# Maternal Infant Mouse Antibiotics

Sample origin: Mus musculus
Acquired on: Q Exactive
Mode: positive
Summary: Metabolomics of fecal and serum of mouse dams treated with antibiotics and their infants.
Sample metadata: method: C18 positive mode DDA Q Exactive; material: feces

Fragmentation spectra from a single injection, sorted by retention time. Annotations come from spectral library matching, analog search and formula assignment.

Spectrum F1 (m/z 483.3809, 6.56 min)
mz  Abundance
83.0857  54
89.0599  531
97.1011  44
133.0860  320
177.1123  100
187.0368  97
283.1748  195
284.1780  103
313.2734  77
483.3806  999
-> C30H52NaO3+; most likely C30H52O3 as [M+Na]+. No structure assigned. This ion alone may not settle the call. Confidence 0.90.
Peak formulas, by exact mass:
483.3806: C30H52NaO3+ (precursor)
313.2734: C19H37O3+
187.0368: C9H8NaO3+
97.1011: C7H13+
83.0857: C6H11+

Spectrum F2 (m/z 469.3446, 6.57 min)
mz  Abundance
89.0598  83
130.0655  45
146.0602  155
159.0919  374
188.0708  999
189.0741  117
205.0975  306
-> Ion formula C29H45N2O3+; adduct and structure open. Confidence 1.00.
Peak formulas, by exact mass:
205.0975: C11H13N2O2+
188.0708: C11H10NO2+
159.0919: C10H11N2+
146.0602: C9H8NO+
130.0655: C9H8N+

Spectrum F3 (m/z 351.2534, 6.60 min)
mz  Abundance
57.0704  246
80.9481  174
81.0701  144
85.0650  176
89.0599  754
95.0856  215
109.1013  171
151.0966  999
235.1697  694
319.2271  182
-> C21H35O4+; most likely C21H34O4 as [M+H]+. No structure assigned. Confidence 0.94.
Peak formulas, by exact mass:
319.2271: C20H31O3+ (loss of CH4O)
235.1697: C15H23O2+
151.0966: C6H15O4+
109.1013: C8H13+
95.0856: C7H11+
85.0650: C5H9O+
81.0701: C6H9+
57.0704: C4H9+

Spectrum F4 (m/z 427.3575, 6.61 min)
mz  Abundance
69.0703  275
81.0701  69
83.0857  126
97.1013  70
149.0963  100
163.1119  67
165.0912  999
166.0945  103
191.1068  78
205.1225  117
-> Ion formula C29H47O2+; adduct and structure open. Confidence 0.99.
Peak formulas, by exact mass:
205.1225: C13H17O2+
191.1068: C12H15O2+
165.0912: C10H13O2+
163.1119: C11H15O+
149.0963: C10H13O+
97.1013: C7H13+
83.0857: C6H11+
81.0701: C6H9+
69.0703: C5H9+

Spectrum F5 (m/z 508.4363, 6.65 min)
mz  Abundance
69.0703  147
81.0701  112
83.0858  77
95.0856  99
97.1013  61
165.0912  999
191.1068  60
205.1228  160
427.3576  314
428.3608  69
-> Ion formula C31H58NO4+; adduct and structure open. Confidence 1.00.
Peak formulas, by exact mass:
427.3576: C29H47O2+ (loss of C2H11NO2)
205.1228: C13H17O2+
191.1068: C12H15O2+
165.0912: C10H13O2+
97.1013: C7H13+
95.0856: C7H11+
83.0858: C6H11+
81.0701: C6H9+
69.0703: C5H9+

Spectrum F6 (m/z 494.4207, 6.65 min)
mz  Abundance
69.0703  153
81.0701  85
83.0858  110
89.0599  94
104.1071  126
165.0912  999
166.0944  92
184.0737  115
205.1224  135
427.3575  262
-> C30H56NO4+; most likely C30H52O4 as [M+NH4]+. No structure assigned. Confidence 0.93.
Peak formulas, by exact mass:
427.3575: C29H47O2+ (loss of CH9NO2)
205.1224: C13H17O2+
184.0737: C9H12O4+•
165.0912: C10H13O2+
83.0858: C6H11+
81.0701: C6H9+
69.0703: C5H9+

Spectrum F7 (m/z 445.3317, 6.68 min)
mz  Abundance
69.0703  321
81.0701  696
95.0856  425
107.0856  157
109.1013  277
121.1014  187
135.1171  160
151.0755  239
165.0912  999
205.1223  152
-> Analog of Ergosterol peroxide (CC(C)C(C)C=CC(C)C1CCC2C1(C)CCC1C23C=CC2(CC(O)CCC12C)OO3); mass difference +15.9949, +O. So [M+H]+ of C28H44O4. Treat the relationship as a lead only.
Peak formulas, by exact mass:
205.1223: C13H17O2+
165.0912: C10H13O2+
151.0755: C9H11O2+
109.1013: C8H13+
107.0856: C8H11+
95.0856: C7H11+
81.0701: C6H9+
69.0703: C5H9+

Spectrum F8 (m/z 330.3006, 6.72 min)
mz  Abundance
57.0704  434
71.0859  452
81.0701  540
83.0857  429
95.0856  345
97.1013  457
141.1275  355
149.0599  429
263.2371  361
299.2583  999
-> Ion formula C19H40NO3+; adduct and structure open. Confidence 1.00.
Peak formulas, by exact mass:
299.2583: C18H35O3+ (loss of CH5N)
263.2371: C18H31O+ (loss of CH9NO2)
141.1275: C9H17O+
97.1013: C7H13+
95.0856: C7H11+
83.0857: C6H11+
81.0701: C6H9+
71.0859: C5H11+
57.0704: C4H9+

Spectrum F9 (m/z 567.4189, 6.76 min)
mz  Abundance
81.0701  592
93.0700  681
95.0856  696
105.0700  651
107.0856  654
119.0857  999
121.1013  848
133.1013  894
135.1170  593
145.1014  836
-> Ion formula C40H55O2+; adduct and structure open. Confidence 1.00.
Peak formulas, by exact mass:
145.1014: C11H13+
119.0857: C9H11+
107.0856: C8H11+
105.0700: C8H9+
95.0856: C7H11+
93.0700: C7H9+
81.0701: C6H9+

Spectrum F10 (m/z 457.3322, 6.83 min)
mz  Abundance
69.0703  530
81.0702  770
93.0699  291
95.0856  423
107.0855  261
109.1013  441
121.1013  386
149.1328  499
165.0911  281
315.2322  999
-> Ion formula C29H45O4+; adduct and structure open. Confidence 0.99.
Peak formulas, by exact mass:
315.2322: C21H31O2+
165.0911: C10H13O2+
149.1328: C11H17+
109.1013: C8H13+
107.0855: C8H11+
95.0856: C7H11+
93.0699: C7H9+
81.0702: C6H9+
69.0703: C5H9+

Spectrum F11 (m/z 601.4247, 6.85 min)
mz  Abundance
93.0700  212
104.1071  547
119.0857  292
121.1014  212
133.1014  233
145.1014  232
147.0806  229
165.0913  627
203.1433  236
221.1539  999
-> Ion formula C40H57O4+; adduct and structure open. Confidence 1.00.
Peak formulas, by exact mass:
221.1539: C14H21O2+
203.1433: C14H19O+
165.0913: C10H13O2+
147.0806: C10H11O+
145.1014: C11H13+
119.0857: C9H11+
93.0700: C7H9+

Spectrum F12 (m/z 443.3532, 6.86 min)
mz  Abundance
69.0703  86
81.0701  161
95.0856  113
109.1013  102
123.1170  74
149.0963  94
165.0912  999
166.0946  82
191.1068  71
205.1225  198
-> Ion formula C29H47O3+; adduct and structure open. Confidence 1.00.
Peak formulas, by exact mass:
205.1225: C13H17O2+
191.1068: C12H15O2+
165.0912: C10H13O2+
149.0963: C10H13O+
123.1170: C9H15+
109.1013: C8H13+
95.0856: C7H11+
81.0701: C6H9+
69.0703: C5H9+
Ranked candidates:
13'-carboxy-alpha-tocopherol, Cc1c(C)c2c(c(C)c1O)CCC(C)(CCCC(C)CCCC(C)CCCC(C)C(=O)O)O2 as [M+H-H2O]+ 14%
CC(C)=CCCC(C)=CCCC(C)=CCCC(C)(O)CCc1c(C)c(O)c(C)c(C)c1O as [M+H]+ 13%
something else 73%

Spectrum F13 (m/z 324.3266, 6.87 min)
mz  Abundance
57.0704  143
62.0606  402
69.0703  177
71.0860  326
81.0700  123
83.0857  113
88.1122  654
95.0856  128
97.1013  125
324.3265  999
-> Ion formula C21H42NO+; adduct and structure open. Confidence 1.00.
Peak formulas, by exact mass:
324.3265: C21H42NO+ (precursor)
97.1013: C7H13+
95.0856: C7H11+
88.1122: C5H14N+
83.0857: C6H11+
81.0700: C6H9+
71.0860: C5H11+
69.0703: C5H9+
62.0606: C2H8NO+
57.0704: C4H9+

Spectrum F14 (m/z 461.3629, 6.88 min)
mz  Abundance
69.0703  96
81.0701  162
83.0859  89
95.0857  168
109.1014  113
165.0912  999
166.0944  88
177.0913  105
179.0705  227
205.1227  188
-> Ion formula C29H49O4+; adduct and structure open. Likely class: Prenol lipids. Confidence 0.98.
Peak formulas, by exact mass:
205.1227: C13H17O2+
179.0705: C10H11O3+
177.0913: C11H13O2+
165.0912: C10H13O2+
109.1014: C8H13+
95.0857: C7H11+
83.0859: C6H11+
81.0701: C6H9+
69.0703: C5H9+

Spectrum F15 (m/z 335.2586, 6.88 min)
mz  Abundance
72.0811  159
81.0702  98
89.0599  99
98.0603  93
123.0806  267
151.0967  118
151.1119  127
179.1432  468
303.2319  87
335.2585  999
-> Ion formula C21H35O3+; adduct and structure open. Confidence 0.99.
Peak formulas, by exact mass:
335.2585: C21H35O3+ (precursor)
303.2319: C20H31O2+ (loss of CH4O)
179.1432: C12H19O+
151.1119: C10H15O+
123.0806: C8H11O+
81.0702: C6H9+
Ranked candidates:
methyl 9-(3,4-dimethyl-5-pentylfuran-2-yl)non-8-enoate, CCCCCc1oc(C=CCCCCCCC(=O)OC)c(C)c1C as [M+H]+ 15%
CCCCCc1oc(C(O)CCCCCCCC(=O)OC)c(C)c1C as [M+H-H2O]+ 4%
something else 81%

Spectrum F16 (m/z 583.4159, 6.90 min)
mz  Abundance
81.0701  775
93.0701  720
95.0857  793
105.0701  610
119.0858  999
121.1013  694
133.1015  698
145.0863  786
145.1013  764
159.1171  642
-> Ion formula C40H55O3+; adduct and structure open. Confidence 0.95.
Peak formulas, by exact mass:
159.1171: C12H15+
145.1013: C11H13+
145.0863: C7H13O3+
119.0858: C9H11+
105.0701: C8H9+
95.0857: C7H11+
93.0701: C7H9+
81.0701: C6H9+

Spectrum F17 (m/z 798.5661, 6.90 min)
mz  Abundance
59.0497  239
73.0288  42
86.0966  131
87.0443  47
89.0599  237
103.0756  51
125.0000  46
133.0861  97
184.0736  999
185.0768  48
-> Lipid PC 36:4;O (C44H80NO9P, [M+H]+); chains and positions are not fixed. Confidence 0.92.
Peak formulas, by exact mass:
184.0736: C5H15NO4P+
125.0000: C2H6O4P+
103.0756: C5H11O2+
87.0443: C4H7O2+
86.0966: C5H12N+
73.0288: C3H5O2+
59.0497: C3H7O+

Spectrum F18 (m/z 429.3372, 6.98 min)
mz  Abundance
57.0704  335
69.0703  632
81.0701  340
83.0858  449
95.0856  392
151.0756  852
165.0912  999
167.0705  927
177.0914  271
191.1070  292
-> Ion formula C28H45O3+; adduct and structure open. Confidence 0.99.
Peak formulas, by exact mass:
191.1070: C12H15O2+
177.0914: C11H13O2+
167.0705: C9H11O3+
165.0912: C10H13O2+
151.0756: C9H11O2+
95.0856: C7H11+
83.0858: C6H11+
81.0701: C6H9+
69.0703: C5H9+
57.0704: C4H9+

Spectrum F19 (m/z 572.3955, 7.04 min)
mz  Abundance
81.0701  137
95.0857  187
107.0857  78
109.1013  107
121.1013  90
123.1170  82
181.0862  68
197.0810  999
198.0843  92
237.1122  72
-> Ion formula probably C34H54NO6+. Confidence 0.85.
Peak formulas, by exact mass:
237.1122: C13H17O4+
197.0810: C10H13O4+
181.0862: C10H13O3+
123.1170: C9H15+
109.1013: C8H13+
107.0857: C8H11+
95.0857: C7H11+
81.0701: C6H9+

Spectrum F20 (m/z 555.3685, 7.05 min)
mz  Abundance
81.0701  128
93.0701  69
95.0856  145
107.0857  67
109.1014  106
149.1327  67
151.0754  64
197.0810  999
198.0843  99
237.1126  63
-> Ion formula C34H51O6+; adduct and structure open. Confidence 0.94.
Peak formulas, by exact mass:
237.1126: C13H17O4+
197.0810: C10H13O4+
151.0754: C9H11O2+
149.1327: C11H17+
109.1014: C8H13+
107.0857: C8H11+
95.0856: C7H11+
93.0701: C7H9+
81.0701: C6H9+

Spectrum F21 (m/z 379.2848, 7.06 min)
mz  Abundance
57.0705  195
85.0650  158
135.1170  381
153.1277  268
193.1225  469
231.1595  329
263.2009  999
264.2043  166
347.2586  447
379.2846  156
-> Ion formula C23H39O4+; adduct and structure open. Confidence 0.96.
Peak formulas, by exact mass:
379.2846: C23H39O4+ (precursor)
347.2586: C22H35O3+ (loss of CH4O)
263.2009: C17H27O2+
231.1595: C12H23O4+
193.1225: C12H17O2+
153.1277: C10H17O+
85.0650: C5H9O+
57.0705: C4H9+

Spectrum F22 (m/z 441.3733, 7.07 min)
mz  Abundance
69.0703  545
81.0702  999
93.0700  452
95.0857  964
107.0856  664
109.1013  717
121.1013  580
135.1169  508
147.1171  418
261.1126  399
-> Ion formula C30H49O2+; adduct and structure open. Likely class: Prenol lipids. Confidence 1.00.
Peak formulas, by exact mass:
147.1171: C11H15+
109.1013: C8H13+
107.0856: C8H11+
95.0857: C7H11+
93.0700: C7H9+
81.0702: C6H9+
69.0703: C5H9+

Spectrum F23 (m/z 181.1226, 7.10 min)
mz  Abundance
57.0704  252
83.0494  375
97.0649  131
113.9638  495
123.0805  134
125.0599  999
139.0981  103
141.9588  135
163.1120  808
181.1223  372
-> C11H17O2+; most likely C11H16O2 as [M+H]+. No structure assigned. Confidence 0.92.
Peak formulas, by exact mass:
181.1223: C11H17O2+ (precursor)
163.1120: C11H15O+ (loss of H2O)
125.0599: C7H9O2+ (loss of C4H8)
123.0805: C8H11O+ (loss of C3H6O)
97.0649: C6H9O+ (loss of C5H8O)
83.0494: C5H7O+ (loss of C6H10O)
57.0704: C4H9+
Ranked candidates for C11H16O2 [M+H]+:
Dihydroactinidiolide, CC1(C)CCCC2(C)OC(=O)C=C12 11%
2,2-dimethyl-5,6,7,8-tetrahydro-3H-chromen-4-one, CC1(C)CC(=O)C2=C(CCCC2)O1 7%
5,5-dimethyl-4-prop-2-enylcyclohexane-1,3-dione, C=CCC1C(=O)CC(=O)CC1(C)C 5%
2,2-dimethyl-4,5,6,7-tetrahydro-3H-chromen-8-one, CC1(C)CCC2=C(O1)C(=O)CCC2 3%
4-acetyl-3,5,5-trimethylcyclohex-2-en-1-one, CC(=O)C1C(C)=CC(=O)CC1(C)C 3%
something else 71%

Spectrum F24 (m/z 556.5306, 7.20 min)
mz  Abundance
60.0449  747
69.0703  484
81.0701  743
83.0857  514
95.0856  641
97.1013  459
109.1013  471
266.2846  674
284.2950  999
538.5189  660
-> C34H70NO4+; most likely C34H69NO4 as [M+H]+. No structure assigned. Likely class: Sphingolipids. Confidence 0.95.
Peak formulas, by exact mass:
538.5189: C34H68NO3+ (loss of H2O)
284.2950: C18H38NO+
266.2846: C18H36N+
109.1013: C8H13+
97.1013: C7H13+
95.0856: C7H11+
83.0857: C6H11+
81.0701: C6H9+
69.0703: C5H9+
60.0449: C2H6NO+

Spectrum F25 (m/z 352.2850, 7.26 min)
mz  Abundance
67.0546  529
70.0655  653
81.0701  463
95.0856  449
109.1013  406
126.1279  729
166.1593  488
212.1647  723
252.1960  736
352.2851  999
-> Ion formula C21H38NO3+; adduct and structure open. Confidence 0.98.
Peak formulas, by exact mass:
352.2851: C21H38NO3+ (precursor)
252.1960: C15H26NO2+
212.1647: C12H22NO2+
166.1593: C11H20N+
126.1279: C8H16N+
109.1013: C8H13+
95.0856: C7H11+
81.0701: C6H9+
70.0655: C4H8N+
67.0546: C5H7+

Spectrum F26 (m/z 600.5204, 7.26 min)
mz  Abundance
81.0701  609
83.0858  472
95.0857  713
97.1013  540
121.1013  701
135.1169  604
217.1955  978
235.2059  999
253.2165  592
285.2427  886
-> C35H70NO6+; most likely C35H66O6 as [M+NH4]+. No structure assigned. Confidence 0.83.
Peak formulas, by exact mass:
285.2427: C17H33O3+
253.2165: C16H29O2+
235.2059: C16H27O+
217.1955: C16H25+
97.1013: C7H13+
95.0857: C7H11+
83.0858: C6H11+
81.0701: C6H9+

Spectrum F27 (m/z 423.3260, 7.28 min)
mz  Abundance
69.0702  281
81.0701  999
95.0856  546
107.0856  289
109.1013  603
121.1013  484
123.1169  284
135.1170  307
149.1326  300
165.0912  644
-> Ion formula C29H43O2+; adduct and structure open. Confidence 1.00.
Peak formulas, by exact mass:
165.0912: C10H13O2+
149.1326: C11H17+
123.1169: C9H15+
109.1013: C8H13+
107.0856: C8H11+
95.0856: C7H11+
81.0701: C6H9+
69.0702: C5H9+
Ranked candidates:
Vatiquinone, CC(C)=CCCC(C)=CCCC(C)=CCCC(C)(O)CCC1=C(C)C(=O)C(C)=C(C)C1=O as [M+H-H2O]+ 30%
CC(C)=CCCC(C)=CC=CC(C)=CCCC1(C)CCc2c(C)c(O)c(C)c(C)c2O1 as [M+H]+ 10%
something else 60%

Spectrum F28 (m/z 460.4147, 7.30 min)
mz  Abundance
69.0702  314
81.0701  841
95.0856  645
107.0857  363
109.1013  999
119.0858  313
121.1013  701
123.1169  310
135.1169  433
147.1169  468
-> C30H54NO2+; most likely C30H50O2 as [M+NH4]+. No structure assigned. Confidence 0.95.
Peak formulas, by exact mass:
147.1169: C11H15+
123.1169: C9H15+
119.0858: C9H11+
109.1013: C8H13+
107.0857: C8H11+
95.0856: C7H11+
81.0701: C6H9+
69.0702: C5H9+
Ranked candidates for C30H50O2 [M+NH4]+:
diepoxysqualene, CC(=CCCC=C(C)CCC=C(C)CCC1OC1(C)C)CCC=C(C)CCC1OC1(C)C 20%
CC(=CCCC=C(C)CCC1OC1(C)C)CCC=C(C)CCC=C(C)CCC1OC1(C)C 3%
something else 77%

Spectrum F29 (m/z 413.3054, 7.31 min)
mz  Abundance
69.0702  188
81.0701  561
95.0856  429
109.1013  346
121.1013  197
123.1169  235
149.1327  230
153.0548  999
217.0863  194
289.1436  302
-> Ion formula C27H41O3+; adduct and structure open. Confidence 1.00.
Peak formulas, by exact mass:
217.0863: C13H13O3+
153.0548: C8H9O3+
149.1327: C11H17+
123.1169: C9H15+
109.1013: C8H13+
95.0856: C7H11+
81.0701: C6H9+
69.0702: C5H9+

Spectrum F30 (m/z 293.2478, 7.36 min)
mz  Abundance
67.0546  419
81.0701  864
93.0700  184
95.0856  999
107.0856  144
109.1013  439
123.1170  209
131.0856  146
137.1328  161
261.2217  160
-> Ion formula C19H33O2+; adduct and structure open. Confidence 1.00.
Peak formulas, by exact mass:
261.2217: C18H29O+ (loss of CH4O)
137.1328: C10H17+
131.0856: C10H11+
123.1170: C9H15+
109.1013: C8H13+
107.0856: C8H11+
95.0856: C7H11+
93.0700: C7H9+
81.0701: C6H9+
67.0546: C5H7+

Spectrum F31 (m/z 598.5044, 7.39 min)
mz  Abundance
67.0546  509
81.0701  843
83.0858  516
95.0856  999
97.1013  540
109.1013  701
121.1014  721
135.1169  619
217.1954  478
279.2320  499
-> C35H68NO6+; most likely C35H64O6 as [M+NH4]+. No structure assigned. Confidence 0.89.
Peak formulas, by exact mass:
279.2320: C18H31O2+
217.1954: C16H25+
109.1013: C8H13+
97.1013: C7H13+
95.0856: C7H11+
83.0858: C6H11+
81.0701: C6H9+
67.0546: C5H7+

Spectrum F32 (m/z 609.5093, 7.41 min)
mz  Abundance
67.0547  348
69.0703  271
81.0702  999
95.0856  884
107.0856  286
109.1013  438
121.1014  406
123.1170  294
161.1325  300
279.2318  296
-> Ion formula C37H69O6+; adduct and structure open. This ion alone may not settle the call. Confidence 0.95.
Peak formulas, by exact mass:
279.2318: C18H31O2+
161.1325: C12H17+
123.1170: C9H15+
109.1013: C8H13+
107.0856: C8H11+
95.0856: C7H11+
81.0702: C6H9+
69.0703: C5H9+
67.0547: C5H7+

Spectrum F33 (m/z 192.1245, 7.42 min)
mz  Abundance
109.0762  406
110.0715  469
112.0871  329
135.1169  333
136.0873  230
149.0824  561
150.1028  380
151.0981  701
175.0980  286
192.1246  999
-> Ion formula probably C9H14N5+. Confidence 0.88.
Peak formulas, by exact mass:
192.1246: C9H14N5+ (precursor)
175.0980: C9H11N4+ (loss of NH3)
151.0981: C7H11N4+ (loss of C2H3N)
150.1028: C8H12N3+ (loss of CH2N2)
149.0824: C7H9N4+ (loss of C2H5N)
136.0873: C7H10N3+ (loss of C2H4N2)
112.0871: C5H10N3+ (loss of C4H4N2)
110.0715: C5H8N3+ (loss of C4H6N2)
109.0762: C6H9N2+ (loss of C3H5N3)

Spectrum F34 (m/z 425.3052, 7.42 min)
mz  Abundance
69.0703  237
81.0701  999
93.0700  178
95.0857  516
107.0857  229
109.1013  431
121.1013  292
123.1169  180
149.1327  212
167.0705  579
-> Ion formula C28H41O3+; adduct and structure open. Likely class: Prenol lipids. Confidence 1.00.
Peak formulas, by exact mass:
167.0705: C9H11O3+
149.1327: C11H17+
123.1169: C9H15+
109.1013: C8H13+
107.0857: C8H11+
95.0857: C7H11+
93.0700: C7H9+
81.0701: C6H9+
69.0703: C5H9+

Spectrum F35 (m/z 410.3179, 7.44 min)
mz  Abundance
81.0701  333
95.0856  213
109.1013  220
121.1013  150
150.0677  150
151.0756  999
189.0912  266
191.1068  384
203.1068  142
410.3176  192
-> The ion is best explained as C28H42O2+.
Peak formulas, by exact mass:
410.3176: C28H42O2+ (precursor)
203.1068: C13H15O2+
191.1068: C12H15O2+
189.0912: C12H13O2+
151.0756: C9H11O2+
150.0677: C9H10O2+•
109.1013: C8H13+
95.0856: C7H11+
81.0701: C6H9+

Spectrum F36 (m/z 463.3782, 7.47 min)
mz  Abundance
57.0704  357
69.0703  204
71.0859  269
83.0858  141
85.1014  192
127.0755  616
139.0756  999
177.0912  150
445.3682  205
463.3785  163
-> Ion formula C29H51O4+; adduct and structure open. Confidence 0.92.
Peak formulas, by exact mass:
463.3785: C29H51O4+ (precursor)
445.3682: C29H49O3+ (loss of H2O)
177.0912: C11H13O2+
139.0756: C8H11O2+
127.0755: C7H11O2+
85.1014: C6H13+
83.0858: C6H11+
71.0859: C5H11+
69.0703: C5H9+
57.0704: C4H9+

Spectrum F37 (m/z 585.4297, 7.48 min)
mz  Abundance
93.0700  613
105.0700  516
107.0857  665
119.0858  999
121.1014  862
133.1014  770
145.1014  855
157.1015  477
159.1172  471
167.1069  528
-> Formula C40H56O3, ion [M+H]+. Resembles Antheraxanthin (CC(C=CC=C(C)C=CC1=C(C)CC(O)CC1(C)C)=CC=CC=C(C)C=CC=C(C)C=CC12OC1(C)CC(O)CC2(C)C) but not peak for peak; possibly an isomer.
Peak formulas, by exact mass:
159.1172: C12H15+
157.1015: C12H13+
145.1014: C11H13+
119.0858: C9H11+
107.0857: C8H11+
105.0700: C8H9+
93.0700: C7H9+

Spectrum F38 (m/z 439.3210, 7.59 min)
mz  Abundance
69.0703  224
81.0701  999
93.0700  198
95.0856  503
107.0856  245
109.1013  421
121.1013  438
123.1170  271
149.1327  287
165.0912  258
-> Ion formula C29H43O3+; adduct and structure open. Confidence 1.00.
Peak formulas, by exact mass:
165.0912: C10H13O2+
149.1327: C11H17+
123.1170: C9H15+
109.1013: C8H13+
107.0856: C8H11+
95.0856: C7H11+
93.0700: C7H9+
81.0701: C6H9+
69.0703: C5H9+
